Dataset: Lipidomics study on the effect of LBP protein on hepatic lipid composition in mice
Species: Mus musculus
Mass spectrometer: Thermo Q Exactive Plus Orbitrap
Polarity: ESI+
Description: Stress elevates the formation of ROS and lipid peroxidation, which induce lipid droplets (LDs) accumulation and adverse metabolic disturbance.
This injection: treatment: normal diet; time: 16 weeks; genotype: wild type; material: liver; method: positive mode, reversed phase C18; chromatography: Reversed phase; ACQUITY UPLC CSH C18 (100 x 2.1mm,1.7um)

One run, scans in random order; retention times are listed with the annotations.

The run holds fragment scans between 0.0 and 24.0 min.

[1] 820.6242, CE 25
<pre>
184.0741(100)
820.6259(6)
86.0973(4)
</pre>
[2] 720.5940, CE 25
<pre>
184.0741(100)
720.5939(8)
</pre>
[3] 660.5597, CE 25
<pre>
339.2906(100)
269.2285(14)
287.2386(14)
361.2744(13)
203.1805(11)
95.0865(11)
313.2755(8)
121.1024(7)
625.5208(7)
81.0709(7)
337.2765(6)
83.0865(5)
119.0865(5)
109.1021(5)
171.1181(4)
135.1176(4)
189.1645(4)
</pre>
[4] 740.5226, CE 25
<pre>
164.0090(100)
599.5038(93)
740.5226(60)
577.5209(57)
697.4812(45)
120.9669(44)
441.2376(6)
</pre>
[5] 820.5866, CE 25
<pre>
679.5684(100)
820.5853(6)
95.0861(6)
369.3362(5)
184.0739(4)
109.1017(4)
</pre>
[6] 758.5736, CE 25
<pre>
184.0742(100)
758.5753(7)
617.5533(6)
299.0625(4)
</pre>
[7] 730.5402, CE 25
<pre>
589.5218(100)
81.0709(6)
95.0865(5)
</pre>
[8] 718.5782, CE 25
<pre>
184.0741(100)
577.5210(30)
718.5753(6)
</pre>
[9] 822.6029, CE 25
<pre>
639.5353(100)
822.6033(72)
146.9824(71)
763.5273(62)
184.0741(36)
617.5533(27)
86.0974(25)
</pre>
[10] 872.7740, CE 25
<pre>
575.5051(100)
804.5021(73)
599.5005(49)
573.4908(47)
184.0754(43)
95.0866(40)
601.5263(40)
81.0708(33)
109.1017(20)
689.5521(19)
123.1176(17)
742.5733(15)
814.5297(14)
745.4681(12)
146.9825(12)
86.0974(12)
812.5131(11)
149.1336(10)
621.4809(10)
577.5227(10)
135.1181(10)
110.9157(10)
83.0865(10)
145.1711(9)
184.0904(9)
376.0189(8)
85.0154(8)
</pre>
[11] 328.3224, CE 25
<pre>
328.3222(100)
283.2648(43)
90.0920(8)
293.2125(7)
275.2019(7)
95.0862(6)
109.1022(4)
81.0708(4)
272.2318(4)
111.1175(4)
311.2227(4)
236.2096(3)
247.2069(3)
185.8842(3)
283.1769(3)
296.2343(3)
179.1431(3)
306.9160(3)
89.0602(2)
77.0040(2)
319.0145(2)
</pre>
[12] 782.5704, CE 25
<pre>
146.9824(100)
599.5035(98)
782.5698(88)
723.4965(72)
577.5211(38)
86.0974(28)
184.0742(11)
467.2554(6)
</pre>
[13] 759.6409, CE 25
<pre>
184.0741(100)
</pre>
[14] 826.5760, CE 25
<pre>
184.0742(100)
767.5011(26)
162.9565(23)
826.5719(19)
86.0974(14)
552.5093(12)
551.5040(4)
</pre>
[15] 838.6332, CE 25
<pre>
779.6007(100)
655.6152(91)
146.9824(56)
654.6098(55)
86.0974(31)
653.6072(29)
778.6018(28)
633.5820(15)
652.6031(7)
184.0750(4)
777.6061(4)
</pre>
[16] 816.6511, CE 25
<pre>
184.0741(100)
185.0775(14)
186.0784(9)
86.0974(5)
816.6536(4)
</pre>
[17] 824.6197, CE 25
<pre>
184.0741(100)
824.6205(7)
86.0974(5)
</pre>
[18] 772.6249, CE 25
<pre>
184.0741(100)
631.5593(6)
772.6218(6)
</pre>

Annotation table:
1 (820.6242): Level 3: PC O-40:6 | C48H86NO7P | [M+H]+. Retention 10.6 min.
Peaks: 86.0973: C5H12N+; 184.0741: C5H15NO4P+; 820.6259: precursor
2 (720.5940): Composition C40H83NO7P+; not identified further. Likely class: Glycerophospholipids. Retention 10.8 min.
Peaks: 184.0741: C5H15NO4P+; 720.5939: precursor
3 (660.5597): DG 18:1_20:4, C41H70O5, [M+NH4]+; diacylglycerol by its class-specific fragments. Chain lengths come from the fragments; sn-positions and double-bond positions are open. Retention 11.3 min.
Peaks: 81.0709: C6H9+; 83.0865: C6H11+; 95.0865: C7H11+; 109.1021: C8H13+; 119.0865: C9H11+; 121.1024: C9H13+; 135.1176: C10H15+; 171.1181: C13H15+; 189.1645: C14H21+; 203.1805: C15H23+; 269.2285: C20H29+; 287.2386: C20H31O+; 313.2755: C19H37O3+; 337.2765: C21H37O3+
4 (740.5226): C39H76NNaO8P+; most likely C39H76NO8P as [M+Na]+. No structure assigned. Likely class: Glycerophospholipids. Retention 10.5 min.
Peaks: 164.0090: C2H8NNaO4P+; 577.5209: C35H70NaO4+; 599.5038: C37H68NaO4+; 697.4812: C37H71NaO8P+ (C2H5N lost); 740.5226: precursor
5 (820.5866): [M+H]+ of PE 42:6, C47H82NO8P (rule-based lipid annotation). Retention 11.4 min.
Peaks: 95.0861: C7H11+; 109.1017: C8H13+; 820.5853: precursor
6 (758.5736): Composition C42H81NO8P+; not identified further. Likely class: Glycerophospholipids. Confidence 1.00. Retention 11.3 min.
Peaks: 184.0742: C5H15NO4P+; 617.5533: C40H73O4+; 758.5753: precursor
7 (730.5402): phosphatidylethanolamine; PE 35:2; C40H76NO8P; [M+H]+. Only the total of carbons and double bonds is known. Retention 10.2 min.
Peaks: 81.0709: C6H9+; 95.0865: C7H11+; 589.5218: C38H69O4+
8 (718.5782): C40H81NO7P+; most likely C40H80NO7P as [M+H]+. No structure assigned. Likely class: Glycerophospholipids. Confidence 0.97. Retention 10.6 min.
Peaks: 184.0741: C5H15NO4P+; 718.5753: precursor
9 (822.6029): Ion formula probably C45H86NNaO8P+. Retention 11.0 min.
Peaks: 86.0974: C5H12N+; 146.9824: C2H5NaO4P+; 822.6033: precursor
10 (872.7740): Precursor ion composition C55H102NO6+; no structure assigned. Retention 10.8 min.
Peaks: 81.0708: C6H9+; 83.0865: C6H11+; 86.0974: C5H12N+; 95.0866: C7H11+; 109.1017: C8H13+; 123.1176: C9H15+; 135.1181: C10H15+; 149.1336: C11H17+; 184.0754: C9H12O4+•; 573.4908: C37H65O4+; 577.5227: C37H69O4+; 601.5263: C39H69O4+
11 (328.3224): Composition C20H42NO2+; not identified further. Confidence 0.99. Retention 12.6 min.
Peaks: 81.0708: C6H9+; 90.0920: C4H12NO+; 95.0862: C7H11+; 109.1022: C8H13+; 111.1175: C8H15+; 283.2648: C18H35O2+ (C2H7N lost); 328.3222: precursor
Structure candidates for C20H41NO2 [M+H]+, most likely first: 2-(dimethylamino)ethyl hexadecanoate, CCCCCCCCCCCCCCCC(=O)OCCN(C)C, p=0.25; 1-(dimethylamino)ethyl hexadecanoate, CCCCCCCCCCCCCCCC(=O)OC(C)N(C)C, p=0.07; N-ethyl-N-(2-hydroxyethyl)hexadecanamide, CCCCCCCCCCCCCCCC(=O)N(CC)CCO, p=0.06; other, p=0.62
12 (782.5704): Composition C42H82NNaO8P+; not identified further. Likely class: Glycerophospholipids. Confidence 0.97. Retention 10.1 min.
Peaks: 86.0974: C5H12N+; 146.9824: C2H5NaO4P+; 577.5211: C35H70NaO4+; 782.5698: precursor
13 (759.6409): [M+H]+ of SM 38:1;O2, C43H87N2O6P. Confidence 1.00. Retention 11.4 min.
Peaks: 184.0741: C5H15NO4P+
14 (826.5760): [M+K]+ of PC 36:1, C44H86NO8P. This ion alone may not settle the call. Confidence 0.92. Retention 11.3 min.
Peaks: 86.0974: C5H12N+; 162.9565: C2H5KO4P+; 826.5719: precursor
15 (838.6332): [M+Na]+ of PC 38:1, C46H90NO8P. This ion alone may not settle the call. Retention 12.4 min.
Peaks: 86.0974: C5H12N+; 146.9824: C2H5NaO4P+; 654.6098: C40H80NO5+
16 (816.6511): C46H91NO8P+; most likely C46H90NO8P as [M+H]+. No structure assigned. Likely class: Glycerophospholipids. Retention 12.4 min.
Peaks: 86.0974: C5H12N+; 184.0741: C5H15NO4P+; 816.6536: precursor
17 (824.6197): Composition C47H87NO8P+; not identified further. Likely class: Glycerophospholipids. Confidence 0.99. Retention 10.8 min.
Peaks: 86.0974: C5H12N+; 184.0741: C5H15NO4P+; 824.6205: precursor
18 (772.6249): [M+H]+ of PC O-36:2, C44H86NO7P. Retention 11.2 min.
Peaks: 184.0741: C5H15NO4P+; 772.6218: precursor
